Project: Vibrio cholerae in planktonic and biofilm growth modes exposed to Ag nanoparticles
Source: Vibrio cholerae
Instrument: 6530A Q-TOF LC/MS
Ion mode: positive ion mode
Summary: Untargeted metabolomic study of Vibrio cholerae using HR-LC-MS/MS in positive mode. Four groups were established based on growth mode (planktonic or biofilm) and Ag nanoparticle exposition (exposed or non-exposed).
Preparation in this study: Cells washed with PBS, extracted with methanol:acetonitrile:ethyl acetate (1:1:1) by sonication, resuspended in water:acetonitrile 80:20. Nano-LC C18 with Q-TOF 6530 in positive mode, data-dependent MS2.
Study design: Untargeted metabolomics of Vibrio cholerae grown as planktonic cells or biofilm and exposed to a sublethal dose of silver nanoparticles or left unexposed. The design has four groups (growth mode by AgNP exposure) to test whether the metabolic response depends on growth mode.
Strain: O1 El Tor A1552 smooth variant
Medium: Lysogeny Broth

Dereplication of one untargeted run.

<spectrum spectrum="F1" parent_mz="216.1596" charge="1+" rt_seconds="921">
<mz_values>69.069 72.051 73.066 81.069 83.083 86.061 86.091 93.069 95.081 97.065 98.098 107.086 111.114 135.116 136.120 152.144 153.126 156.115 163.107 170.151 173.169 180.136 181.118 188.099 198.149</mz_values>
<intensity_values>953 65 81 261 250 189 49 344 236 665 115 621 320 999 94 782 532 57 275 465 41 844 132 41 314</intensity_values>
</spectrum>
Likely formula C11H21NO3 ([M+H]+, ion C11H22NO3+). Class: Fatty Acyls. (p = 0.95).
Chance of each structure for C11H21NO3 [M+H]+: 11-amino-11-oxoundecanoic acid, NC(=O)CCCCCCCCCC(=O)O (in silico): 18% | none of these: 82%

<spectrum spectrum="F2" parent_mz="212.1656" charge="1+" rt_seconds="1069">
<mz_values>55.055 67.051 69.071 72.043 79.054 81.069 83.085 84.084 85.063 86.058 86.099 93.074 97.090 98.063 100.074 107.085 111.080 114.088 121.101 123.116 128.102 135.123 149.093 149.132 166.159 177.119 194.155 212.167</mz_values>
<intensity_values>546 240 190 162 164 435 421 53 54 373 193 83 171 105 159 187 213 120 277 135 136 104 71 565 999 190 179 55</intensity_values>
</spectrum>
The ion is C12H22NO2+. (p = 1.00)

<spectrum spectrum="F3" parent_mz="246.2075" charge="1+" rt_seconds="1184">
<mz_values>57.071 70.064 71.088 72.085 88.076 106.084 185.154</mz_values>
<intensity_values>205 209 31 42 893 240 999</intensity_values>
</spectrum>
Likely formula C13H27NO3 ([M+H]+, ion C13H28NO3+). Class: Fatty Acyls. (p = 0.99).
Chance of each structure for C13H27NO3 [M+H]+: N,N-bis(2-hydroxyethyl)nonanamide, CCCCCCCCC(=O)N(CCO)CCO: 28% | 2-(2-hydroxyethylamino)ethyl nonanoate, CCCCCCCCC(=O)OCCNCCO: 7% | none of these: 65%

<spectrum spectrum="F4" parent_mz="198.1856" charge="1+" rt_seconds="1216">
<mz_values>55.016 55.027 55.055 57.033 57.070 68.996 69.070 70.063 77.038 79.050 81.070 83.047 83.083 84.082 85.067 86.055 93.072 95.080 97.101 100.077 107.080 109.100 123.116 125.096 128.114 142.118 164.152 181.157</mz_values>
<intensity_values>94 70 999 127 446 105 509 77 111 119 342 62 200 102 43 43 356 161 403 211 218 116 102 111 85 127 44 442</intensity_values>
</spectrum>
The ion is C12H24NO+. (p = 1.00)

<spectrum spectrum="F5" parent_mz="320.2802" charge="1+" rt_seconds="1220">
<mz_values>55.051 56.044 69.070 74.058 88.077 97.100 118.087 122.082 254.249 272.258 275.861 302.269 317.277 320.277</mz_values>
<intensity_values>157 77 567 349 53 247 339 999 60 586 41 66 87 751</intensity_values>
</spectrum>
The ion is C17H38NO4+. (p = 0.97).
Chance of each structure for C17H37NO4 [M+H]+: [O-][N+](CCO)(CCO)CCCCCCCCCCCCCO (in silico): 4% | CCCCCCCCCCCC(O)C[N+]([O-])(CCO)CCO (in silico): 3% | CCCCCCCCCCC(O)CC[N+]([O-])(CCO)CCO (in silico): 3% | none of these: 90%

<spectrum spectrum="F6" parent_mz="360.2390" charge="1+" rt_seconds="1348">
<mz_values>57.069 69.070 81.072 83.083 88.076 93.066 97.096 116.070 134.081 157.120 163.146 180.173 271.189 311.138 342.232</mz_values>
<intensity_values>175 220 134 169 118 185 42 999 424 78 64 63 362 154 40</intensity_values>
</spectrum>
The ion is C18H34NO6+. (p = 0.96)

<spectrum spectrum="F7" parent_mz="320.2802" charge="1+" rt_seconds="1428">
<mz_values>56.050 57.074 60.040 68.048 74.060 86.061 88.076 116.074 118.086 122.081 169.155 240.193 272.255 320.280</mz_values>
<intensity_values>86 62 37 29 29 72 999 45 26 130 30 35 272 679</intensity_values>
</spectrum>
The ion is C17H38NO4+. (p = 0.92).
Chance of each structure for C17H37NO4 [M+H]+: [O-][N+](CCO)(CCO)CCCCCCCCCCCCCO (in silico): 6% | CCCCCCCCCCCC(O)C[N+]([O-])(CCO)CCO (in silico): 5% | CCCCCCCCCCC(O)CC[N+]([O-])(CCO)CCO (in silico): 3% | none of these: 86%

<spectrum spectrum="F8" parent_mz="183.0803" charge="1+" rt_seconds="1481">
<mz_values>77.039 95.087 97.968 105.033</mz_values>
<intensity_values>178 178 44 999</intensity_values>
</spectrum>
Likely formula C13H10O ([M+H]+, ion C13H11O+). (p = 0.90).
Chance of each structure for C13H10O [M+H]+: Benzophenone, O=C(c1ccccc1)c1ccccc1: 48% | none of these: 52%

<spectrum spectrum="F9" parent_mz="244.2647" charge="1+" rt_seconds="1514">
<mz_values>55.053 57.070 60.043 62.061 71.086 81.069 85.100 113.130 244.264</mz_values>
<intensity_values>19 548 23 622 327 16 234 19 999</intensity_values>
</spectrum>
Likely formula C15H33NO ([M+H]+, ion C15H34NO+). (p = 0.99).
Chance of each structure for C15H33NO [M+H]+: 2-(tridecan-2-ylamino)ethanol, CCCCCCCCCCCC(C)NCCO: 16% | none of these: 84%

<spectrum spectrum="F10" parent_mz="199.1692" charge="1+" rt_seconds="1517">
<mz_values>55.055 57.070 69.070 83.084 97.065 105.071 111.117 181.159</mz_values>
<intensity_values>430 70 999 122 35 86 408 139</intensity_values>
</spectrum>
The ion is C12H23O2+. (p = 1.00)

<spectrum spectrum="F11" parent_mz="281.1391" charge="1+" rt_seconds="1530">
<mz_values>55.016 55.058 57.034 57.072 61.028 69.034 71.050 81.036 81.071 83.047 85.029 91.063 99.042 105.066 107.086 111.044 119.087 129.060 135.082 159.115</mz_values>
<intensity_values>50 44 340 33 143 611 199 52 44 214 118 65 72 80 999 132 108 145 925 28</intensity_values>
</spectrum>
The ion is C15H21O5+. This ion alone may not settle the call. (p = 0.93)

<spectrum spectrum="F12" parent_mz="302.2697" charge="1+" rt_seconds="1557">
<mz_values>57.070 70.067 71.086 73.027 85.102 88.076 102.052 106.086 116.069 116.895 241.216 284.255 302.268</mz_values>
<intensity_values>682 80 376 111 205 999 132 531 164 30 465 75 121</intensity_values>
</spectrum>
Level 3: related to the [M+H]+ ion of Lauryl diethanolamide, CCCCCCCCCCCC(=O)N(CCO)CCO, with +CH2 (+14.0157 Da). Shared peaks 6, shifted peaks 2. Likely C17H35NO3, observed as [M+H]+. Likely change: one more CH2 (methylated form or homolog). The link is tentative.

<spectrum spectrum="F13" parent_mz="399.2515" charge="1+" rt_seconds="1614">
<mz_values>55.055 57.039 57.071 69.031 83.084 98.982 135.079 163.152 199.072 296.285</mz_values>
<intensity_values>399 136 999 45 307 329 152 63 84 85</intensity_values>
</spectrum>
[M+H]+ of Tri(butoxyethyl)phosphate (C18H39O7P); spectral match. CCCCOCCOP(=O)(OCCOCCCC)OCCOCCCC

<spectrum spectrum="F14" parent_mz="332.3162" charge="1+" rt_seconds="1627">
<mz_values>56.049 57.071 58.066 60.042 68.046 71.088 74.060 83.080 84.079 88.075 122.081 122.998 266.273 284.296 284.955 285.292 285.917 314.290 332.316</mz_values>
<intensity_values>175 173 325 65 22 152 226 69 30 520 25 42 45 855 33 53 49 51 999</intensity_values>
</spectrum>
The ion is C19H42NO3+. (p = 0.97).
Chance of each structure for C19H42NO3 [M]+: CCCCCCCCCCCCCCC[N+](O)(CCO)CCO (in silico): 14% | none of these: 86%

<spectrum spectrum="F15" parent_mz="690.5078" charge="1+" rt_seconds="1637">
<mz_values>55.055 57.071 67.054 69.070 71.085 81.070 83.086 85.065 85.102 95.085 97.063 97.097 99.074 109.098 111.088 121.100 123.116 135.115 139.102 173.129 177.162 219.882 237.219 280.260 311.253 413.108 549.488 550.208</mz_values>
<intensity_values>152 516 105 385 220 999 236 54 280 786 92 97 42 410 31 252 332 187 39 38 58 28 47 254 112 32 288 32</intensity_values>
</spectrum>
The ion is C37H73NO8P+. Class: Glycerophospholipids. (p = 1.00)

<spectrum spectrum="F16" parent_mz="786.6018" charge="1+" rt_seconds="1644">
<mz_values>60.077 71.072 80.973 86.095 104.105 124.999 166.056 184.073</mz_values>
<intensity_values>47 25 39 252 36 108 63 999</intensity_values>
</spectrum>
phosphatidylcholine; PC 36:2; C44H84NO8P; [M+H]+.

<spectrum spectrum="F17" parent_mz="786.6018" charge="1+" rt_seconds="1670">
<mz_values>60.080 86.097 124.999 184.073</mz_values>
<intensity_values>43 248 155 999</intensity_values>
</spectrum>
Lipid: PC 36:2 (C44H84NO8P, [M+H]+).

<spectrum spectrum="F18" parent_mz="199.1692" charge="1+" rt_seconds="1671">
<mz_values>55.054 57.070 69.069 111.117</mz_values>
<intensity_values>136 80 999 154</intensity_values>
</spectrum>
The ion is C12H23O2+. (p = 1.00)

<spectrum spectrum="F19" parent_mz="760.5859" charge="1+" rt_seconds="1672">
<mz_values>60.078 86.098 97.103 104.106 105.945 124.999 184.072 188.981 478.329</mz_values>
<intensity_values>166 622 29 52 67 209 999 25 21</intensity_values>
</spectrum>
phosphatidylcholine; PC 34:1; C42H82NO8P; [M+H]+.

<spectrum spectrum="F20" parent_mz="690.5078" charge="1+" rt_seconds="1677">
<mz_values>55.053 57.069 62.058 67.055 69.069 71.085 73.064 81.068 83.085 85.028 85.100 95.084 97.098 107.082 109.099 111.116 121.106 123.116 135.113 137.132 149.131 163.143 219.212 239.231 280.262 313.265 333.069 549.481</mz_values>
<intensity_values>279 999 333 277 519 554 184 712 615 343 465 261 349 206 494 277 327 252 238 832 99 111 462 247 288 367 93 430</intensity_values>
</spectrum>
[M+H]+ of PE 32:1, C37H72NO8P. (p = 0.93)

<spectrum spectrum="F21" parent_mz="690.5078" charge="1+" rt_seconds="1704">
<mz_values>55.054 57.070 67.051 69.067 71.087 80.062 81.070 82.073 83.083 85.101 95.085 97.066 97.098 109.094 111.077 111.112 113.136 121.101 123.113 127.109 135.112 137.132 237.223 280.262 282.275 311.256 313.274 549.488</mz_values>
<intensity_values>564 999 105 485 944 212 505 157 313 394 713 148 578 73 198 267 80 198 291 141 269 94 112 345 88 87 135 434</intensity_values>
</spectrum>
phosphatidylethanolamine; PE 32:1; C37H72NO8P; [M+H]+. Only the total of carbons and double bonds is known.

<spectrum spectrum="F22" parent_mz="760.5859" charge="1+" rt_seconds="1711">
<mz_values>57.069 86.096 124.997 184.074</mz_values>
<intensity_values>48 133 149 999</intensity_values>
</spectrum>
Level 3: PC 34:1 | C42H82NO8P | [M+H]+.
